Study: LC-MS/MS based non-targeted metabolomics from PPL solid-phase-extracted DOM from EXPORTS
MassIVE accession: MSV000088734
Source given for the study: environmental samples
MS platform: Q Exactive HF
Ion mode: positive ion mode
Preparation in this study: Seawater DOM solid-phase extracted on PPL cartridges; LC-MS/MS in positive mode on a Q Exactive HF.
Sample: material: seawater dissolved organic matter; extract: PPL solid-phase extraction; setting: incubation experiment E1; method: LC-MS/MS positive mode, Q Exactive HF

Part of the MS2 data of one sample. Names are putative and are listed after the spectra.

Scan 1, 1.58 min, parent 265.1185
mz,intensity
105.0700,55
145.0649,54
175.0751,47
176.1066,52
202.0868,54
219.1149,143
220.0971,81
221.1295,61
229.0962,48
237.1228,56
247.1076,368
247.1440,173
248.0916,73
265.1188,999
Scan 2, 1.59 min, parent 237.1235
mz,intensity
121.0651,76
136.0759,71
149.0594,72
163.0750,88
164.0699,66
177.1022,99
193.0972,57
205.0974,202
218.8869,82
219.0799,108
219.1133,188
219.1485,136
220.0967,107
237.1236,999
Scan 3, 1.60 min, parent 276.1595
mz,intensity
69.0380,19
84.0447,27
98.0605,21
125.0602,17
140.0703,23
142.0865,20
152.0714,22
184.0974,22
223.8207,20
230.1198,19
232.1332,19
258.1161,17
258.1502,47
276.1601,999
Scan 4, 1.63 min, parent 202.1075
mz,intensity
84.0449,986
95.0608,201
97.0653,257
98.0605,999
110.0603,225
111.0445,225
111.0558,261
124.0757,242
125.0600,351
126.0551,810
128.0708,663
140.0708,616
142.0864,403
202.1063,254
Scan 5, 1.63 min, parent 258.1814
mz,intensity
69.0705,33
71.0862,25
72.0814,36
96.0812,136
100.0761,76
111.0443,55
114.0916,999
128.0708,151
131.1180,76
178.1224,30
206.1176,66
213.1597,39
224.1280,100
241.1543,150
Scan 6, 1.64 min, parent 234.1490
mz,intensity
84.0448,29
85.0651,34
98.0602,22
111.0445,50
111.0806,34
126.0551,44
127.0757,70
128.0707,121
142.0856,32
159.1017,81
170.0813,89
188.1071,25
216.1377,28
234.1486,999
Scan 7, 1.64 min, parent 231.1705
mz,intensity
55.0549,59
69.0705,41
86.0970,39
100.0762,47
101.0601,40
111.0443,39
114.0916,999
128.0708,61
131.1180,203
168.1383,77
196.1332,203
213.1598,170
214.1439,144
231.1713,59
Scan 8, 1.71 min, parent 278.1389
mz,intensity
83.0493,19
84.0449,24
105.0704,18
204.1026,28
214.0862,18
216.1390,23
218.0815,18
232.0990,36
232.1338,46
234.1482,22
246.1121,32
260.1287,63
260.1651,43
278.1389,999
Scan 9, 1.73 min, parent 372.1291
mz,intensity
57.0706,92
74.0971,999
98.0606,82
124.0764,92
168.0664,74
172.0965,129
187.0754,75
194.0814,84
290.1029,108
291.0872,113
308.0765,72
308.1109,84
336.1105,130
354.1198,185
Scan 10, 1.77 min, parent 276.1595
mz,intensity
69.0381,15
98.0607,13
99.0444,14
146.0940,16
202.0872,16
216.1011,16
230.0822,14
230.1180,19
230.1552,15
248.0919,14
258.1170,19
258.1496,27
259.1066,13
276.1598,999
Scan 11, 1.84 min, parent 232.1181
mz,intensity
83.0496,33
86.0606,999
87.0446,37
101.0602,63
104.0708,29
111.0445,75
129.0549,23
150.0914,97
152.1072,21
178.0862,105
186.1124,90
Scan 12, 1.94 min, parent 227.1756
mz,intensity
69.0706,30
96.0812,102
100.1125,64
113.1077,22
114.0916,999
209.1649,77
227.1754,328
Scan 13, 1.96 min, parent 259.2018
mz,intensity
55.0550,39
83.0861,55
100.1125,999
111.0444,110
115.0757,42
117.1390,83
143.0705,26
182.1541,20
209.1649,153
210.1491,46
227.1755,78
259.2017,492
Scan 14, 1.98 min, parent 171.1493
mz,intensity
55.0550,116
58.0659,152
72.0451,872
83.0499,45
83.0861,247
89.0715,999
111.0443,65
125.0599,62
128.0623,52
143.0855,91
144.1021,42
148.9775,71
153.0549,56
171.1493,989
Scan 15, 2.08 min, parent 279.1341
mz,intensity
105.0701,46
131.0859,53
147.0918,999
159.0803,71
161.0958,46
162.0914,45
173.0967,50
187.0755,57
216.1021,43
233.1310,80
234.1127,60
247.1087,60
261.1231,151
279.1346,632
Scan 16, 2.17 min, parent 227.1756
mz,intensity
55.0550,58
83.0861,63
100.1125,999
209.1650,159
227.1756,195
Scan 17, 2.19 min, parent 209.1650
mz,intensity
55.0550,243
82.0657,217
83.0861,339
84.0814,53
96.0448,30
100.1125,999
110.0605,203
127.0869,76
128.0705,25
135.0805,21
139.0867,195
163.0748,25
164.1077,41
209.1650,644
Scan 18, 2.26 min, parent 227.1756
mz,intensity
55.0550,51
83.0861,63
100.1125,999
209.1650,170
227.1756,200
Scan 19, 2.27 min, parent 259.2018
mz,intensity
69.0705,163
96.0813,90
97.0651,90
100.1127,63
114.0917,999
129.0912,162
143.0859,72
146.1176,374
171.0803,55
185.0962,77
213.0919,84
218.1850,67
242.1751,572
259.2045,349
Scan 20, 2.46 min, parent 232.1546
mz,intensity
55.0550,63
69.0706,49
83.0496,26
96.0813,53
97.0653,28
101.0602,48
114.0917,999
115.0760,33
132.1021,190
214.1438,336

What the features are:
1 (265.1185): Peaks explained: 247.1076 C13H15N2O3+, 221.1295 C12H17N2O2+, 220.0971 C12H14NO3+, 202.0868 C12H12NO2+, 145.0649 C10H9O+, 105.0700 C8H9+. The ion is C13H17N2O4+.
2 (237.1235): Peaks explained: 220.0967 C12H14NO3+, 219.1133 C12H15N2O2+, 205.0974 C11H13N2O2+, 177.1022 C10H13N2O+, 163.0750 C10H11O2+, 121.0651 C8H9O+. The ion is C12H17N2O3+.
3 (276.1595): The ion is C16H22NO3+.
4 (202.1075): Peaks explained: 126.0551 C6H8NO2+, 98.0605 C5H8NO+, 84.0449 C4H6NO+. The ion is C9H16NO4+.
5 (258.1814): Ion C12H24N3O3+, likely [M+H]+ of C12H23N3O3; structure open. Class: Fatty Acyls.
Structure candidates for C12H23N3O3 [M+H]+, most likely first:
- NC(=O)CCCCCNC(=O)CCCCC(N)=O (in silico) 0.18
- other 0.82
6 (234.1490): Assigned ions: 128.0707 C6H10NO2+, 127.0757 C7H11O2+. The ion is C14H20NO2+.
7 (231.1705): Main product ions: 214.1439 C11H20NO3+, 213.1598 C11H21N2O2+, 196.1332 C11H18NO2+, 168.1383 C10H18NO+, 131.1180 C6H15N2O+, 114.0916 C6H12NO+. The ion is C11H23N2O3+.
Structure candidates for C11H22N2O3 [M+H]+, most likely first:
- 6-(5-hydroxypentanoylamino)hexanamide, NC(=O)CCCCCNC(=O)CCCCO 0.18
- other 0.82
8 (278.1389): Fragment formulas: 260.1287 C15H18NO3+, 232.1338 C14H18NO2+. The ion is C15H20NO4+.
9 (372.1291): The ion is C16H22NO9+.
Structure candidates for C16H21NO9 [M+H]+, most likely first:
- NC1C(O)C(C(=O)c2ccccc2)C(O)(C(=O)O)OC1C(O)C(O)CO 0.07
- O=C1CC(c2ccc(OC(O)(O)O)c(OC3(O)CCCC3)c2)C(O)(O)N1 0.04
- other 0.89
10 (276.1595): The ion is C16H22NO3+.
11 (232.1181): Ion C10H18NO5+, likely [M+H]+ of C10H17NO5; structure open. Class: Carboxylic acids and derivatives.
Structure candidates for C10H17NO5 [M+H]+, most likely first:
- 6-(3-carboxypropylamino)-6-oxohexanoic acid, O=C(O)CCCCC(=O)NCCCC(=O)O (in silico) 0.15
- other 0.85
12 (227.1756): Fragments: 209.1649 C12H21N2O+, 114.0916 C6H12NO+, 100.1125 C6H14N+, 96.0812 C6H10N+. The ion is C12H23N2O2+.
13 (259.2018): Ion C13H27N2O3+, likely [M+H]+ of C13H26N2O3; structure open. Class: Fatty Acyls.
Structure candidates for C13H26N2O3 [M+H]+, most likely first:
- methyl 6-(6-aminohexylamino)-6-oxohexanoate, COC(=O)CCCCC(=O)NCCCCCCN 0.45
- 7-(6-aminohexylamino)-7-oxoheptanoic acid, NCCCCCCNC(=O)CCCCCC(=O)O 0.18
- other 0.37
14 (171.1493): Ion C9H19N2O+, likely [M+H]+ of C9H18N2O; structure open.
Structure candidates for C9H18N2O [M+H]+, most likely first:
- 3-Cyclohexyl-1,1-dimethylurea, CN(C)C(=O)NC1CCCCC1 0.44
- other 0.56
15 (279.1341): The ion is C14H19N2O4+.
16 (227.1756): Main product ions: 209.1650 C12H21N2O+, 100.1125 C6H14N+, 83.0861 C6H11+, 55.0550 C4H7+. The ion is C12H23N2O2+.
17 (209.1650): Main product ions: 100.1125 C6H14N+, 83.0861 C6H11+, 55.0550 C4H7+. The ion is C12H21N2O+.
18 (227.1756): Peaks explained: 209.1650 C12H21N2O+, 100.1125 C6H14N+, 83.0861 C6H11+, 55.0550 C4H7+. The ion is C12H23N2O2+.
19 (259.2018): Ion C13H27N2O3+, likely [M+H]+ of C13H26N2O3; structure open.
20 (232.1546): The ion is C11H22NO4+.
